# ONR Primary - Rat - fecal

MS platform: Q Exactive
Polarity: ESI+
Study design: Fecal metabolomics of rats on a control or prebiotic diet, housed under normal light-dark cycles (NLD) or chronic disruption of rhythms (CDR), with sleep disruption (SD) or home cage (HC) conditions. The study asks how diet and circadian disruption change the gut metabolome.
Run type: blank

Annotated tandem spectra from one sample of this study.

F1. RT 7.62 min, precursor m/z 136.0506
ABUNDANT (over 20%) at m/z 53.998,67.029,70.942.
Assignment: Assigned ions: 67.029 C3H3N2+, 53.998 C2NO+. Ion C6H6N3O+, likely [M+H]+ of C6H5N3O; structure open.
Chance of each structure for C6H5N3O [M+H]+: 4-cyano-4-iminobutanoyl cyanide, N#CC(=N)CCC(=O)C#N: 0.28 | 2-amino-4-oxo-3H-pyridine-3-carbonitrile, N#CC1C(=O)C=CN=C1N: 0.06 | 3H-imidazo[1,2-a]pyrimidin-5-one, O=c1ccnc2n1CC=N2: 0.05 | something else: 0.61

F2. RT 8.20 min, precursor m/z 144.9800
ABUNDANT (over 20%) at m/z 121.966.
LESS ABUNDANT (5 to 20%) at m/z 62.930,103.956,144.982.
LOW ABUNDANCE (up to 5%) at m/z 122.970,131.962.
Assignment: Unknown.

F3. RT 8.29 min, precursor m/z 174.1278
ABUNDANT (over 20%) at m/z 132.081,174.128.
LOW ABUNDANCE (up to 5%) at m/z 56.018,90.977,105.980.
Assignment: Ion C12H16N+, likely [M+H]+ of C12H15N; structure open.

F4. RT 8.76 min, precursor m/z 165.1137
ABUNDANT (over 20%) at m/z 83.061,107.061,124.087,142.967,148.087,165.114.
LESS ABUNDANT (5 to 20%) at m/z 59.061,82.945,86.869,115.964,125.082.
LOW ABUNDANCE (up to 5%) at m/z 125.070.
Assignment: Peaks explained: 148.087 C8H10N3+, 124.087 C6H10N3+, 107.061 C6H7N2+. Best ion formula, uncertain: C8H13N4+.

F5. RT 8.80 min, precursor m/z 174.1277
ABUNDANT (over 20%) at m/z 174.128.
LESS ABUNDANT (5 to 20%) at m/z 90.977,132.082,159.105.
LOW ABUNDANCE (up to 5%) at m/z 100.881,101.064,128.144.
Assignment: Ion C12H16N+, likely [M+H]+ of C12H15N; structure open.
Chance of each structure for C12H15N [M+H]+: 2,2,4-Trimethyl-1,2-dihydroquinoline, CC1=CC(C)(C)Nc2ccccc21: 0.34 | something else: 0.66

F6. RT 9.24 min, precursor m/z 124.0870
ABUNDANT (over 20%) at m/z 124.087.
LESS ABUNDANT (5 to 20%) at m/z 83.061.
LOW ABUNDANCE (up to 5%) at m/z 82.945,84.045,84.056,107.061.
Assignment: Peaks explained: 107.061 C6H7N2+, 84.056 C3H6N3+, 83.061 C4H7N2+. The ion is C6H10N3+. Likely class: Diazines.

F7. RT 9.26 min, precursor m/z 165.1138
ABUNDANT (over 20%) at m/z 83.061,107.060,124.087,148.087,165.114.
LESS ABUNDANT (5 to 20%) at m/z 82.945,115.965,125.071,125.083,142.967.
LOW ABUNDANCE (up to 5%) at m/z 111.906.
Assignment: Assigned ions: 148.087 C8H10N3+, 124.087 C6H10N3+. The ion is C8H13N4+.

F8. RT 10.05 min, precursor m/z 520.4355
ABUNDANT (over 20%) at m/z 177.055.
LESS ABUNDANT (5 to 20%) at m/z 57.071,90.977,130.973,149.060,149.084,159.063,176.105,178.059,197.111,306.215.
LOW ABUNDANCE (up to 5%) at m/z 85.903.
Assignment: Ion C32H58NO4+, likely [M+NH4]+ of C32H54O4; structure open.

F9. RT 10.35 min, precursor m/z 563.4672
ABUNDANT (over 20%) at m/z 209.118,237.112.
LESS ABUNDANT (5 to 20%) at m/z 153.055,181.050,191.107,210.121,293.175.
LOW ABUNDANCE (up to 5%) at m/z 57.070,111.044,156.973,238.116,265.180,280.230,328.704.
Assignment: Fragment formulas: 237.112 C13H17O4+, 209.118 C12H17O3+, 181.050 C9H9O4+, 153.055 C8H9O3+. The ion is C35H63O5+.

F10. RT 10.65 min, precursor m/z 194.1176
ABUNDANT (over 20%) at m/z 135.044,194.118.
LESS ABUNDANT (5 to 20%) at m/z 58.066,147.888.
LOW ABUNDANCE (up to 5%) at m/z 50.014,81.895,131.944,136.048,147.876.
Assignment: Main product ions: 135.044 C8H7O2+, 58.066 C3H8N+. Ion C11H16NO2+, likely [M+H]+ of C11H15NO2; structure open.
Chance of each structure for C11H15NO2 [M+H]+: 1,3-Benzodioxolylbutanamine, CCC(N)Cc1ccc2c(c1)OCO2: 0.10 | CNC(C)Cc1cccc(C(=O)O)c1 (in silico): 0.05 | something else: 0.85

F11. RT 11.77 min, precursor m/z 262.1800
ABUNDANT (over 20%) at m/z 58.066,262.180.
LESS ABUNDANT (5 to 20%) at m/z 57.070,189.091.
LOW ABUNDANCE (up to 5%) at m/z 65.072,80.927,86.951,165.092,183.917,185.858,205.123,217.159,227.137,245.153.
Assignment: Assigned ions: 189.091 C12H13O2+, 58.066 C3H8N+, 57.070 C4H9+. The ion is C16H24NO2+.

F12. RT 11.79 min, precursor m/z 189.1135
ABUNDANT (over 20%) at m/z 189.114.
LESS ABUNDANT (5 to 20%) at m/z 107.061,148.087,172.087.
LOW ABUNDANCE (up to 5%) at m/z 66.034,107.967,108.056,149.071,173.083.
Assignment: Fragment formulas: 173.083 C9H9N4+, 172.087 C10H10N3+, 148.087 C8H10N3+, 107.061 C6H7N2+, 66.034 C4H4N+. The ion is C10H13N4+.
